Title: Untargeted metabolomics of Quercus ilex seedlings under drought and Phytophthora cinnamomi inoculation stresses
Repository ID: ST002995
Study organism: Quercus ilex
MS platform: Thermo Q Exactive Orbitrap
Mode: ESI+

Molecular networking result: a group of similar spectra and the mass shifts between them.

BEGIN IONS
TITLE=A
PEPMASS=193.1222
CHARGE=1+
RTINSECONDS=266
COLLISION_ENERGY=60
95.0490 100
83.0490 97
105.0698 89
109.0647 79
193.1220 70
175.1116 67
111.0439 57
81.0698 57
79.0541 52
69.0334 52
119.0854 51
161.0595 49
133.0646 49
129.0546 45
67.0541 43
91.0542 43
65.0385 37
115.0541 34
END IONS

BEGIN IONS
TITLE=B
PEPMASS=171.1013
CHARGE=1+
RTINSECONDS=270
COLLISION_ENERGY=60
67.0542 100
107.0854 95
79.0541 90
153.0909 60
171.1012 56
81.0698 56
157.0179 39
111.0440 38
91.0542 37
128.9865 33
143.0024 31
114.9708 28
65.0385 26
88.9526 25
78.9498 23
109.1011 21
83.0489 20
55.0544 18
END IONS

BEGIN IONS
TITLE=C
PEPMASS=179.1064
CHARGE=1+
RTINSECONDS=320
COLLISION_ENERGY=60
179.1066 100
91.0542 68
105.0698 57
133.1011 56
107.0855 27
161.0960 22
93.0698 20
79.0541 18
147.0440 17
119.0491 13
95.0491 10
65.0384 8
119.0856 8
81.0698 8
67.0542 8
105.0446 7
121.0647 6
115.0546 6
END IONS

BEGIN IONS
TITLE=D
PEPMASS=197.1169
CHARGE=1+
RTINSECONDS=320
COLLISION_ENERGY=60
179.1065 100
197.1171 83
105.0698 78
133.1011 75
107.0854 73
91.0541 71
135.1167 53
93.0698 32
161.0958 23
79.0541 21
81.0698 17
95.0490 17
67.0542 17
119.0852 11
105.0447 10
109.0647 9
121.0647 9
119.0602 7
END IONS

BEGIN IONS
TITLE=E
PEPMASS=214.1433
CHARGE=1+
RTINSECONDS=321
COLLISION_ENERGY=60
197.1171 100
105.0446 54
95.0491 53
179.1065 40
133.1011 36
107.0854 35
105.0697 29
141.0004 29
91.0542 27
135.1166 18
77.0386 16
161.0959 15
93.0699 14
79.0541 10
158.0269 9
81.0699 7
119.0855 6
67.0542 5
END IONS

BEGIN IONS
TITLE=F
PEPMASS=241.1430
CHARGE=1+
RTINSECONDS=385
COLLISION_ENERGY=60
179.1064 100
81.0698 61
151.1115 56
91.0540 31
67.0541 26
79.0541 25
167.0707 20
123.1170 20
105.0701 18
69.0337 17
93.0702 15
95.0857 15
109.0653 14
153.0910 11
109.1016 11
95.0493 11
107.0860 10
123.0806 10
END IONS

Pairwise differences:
C to D: +18.0106, +H2O
D to E: +17.0264, +H3N
D to F: +44.0260, +C2H4O
B to D: +26.0156, +C2H2
C to A: +14.0158, +CH2

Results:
D: Level 2: Loliolide | C11H16O3 | [M+H]+ | CC1(C)CC(O)CC2(C)OC(=O)C=C12
C: Ion formula C11H15O2+; adduct and structure open.
E: Ion C11H20NO3+, likely [M+NH4]+ of C11H16O3; structure open.
F: Ion C13H21O4+, likely [M+H]+ of C13H20O4; structure open.
B: Ion formula C9H15O3+; adduct and structure open. (p = 1.00)
A: Ion formula C12H17O2+; adduct and structure open.
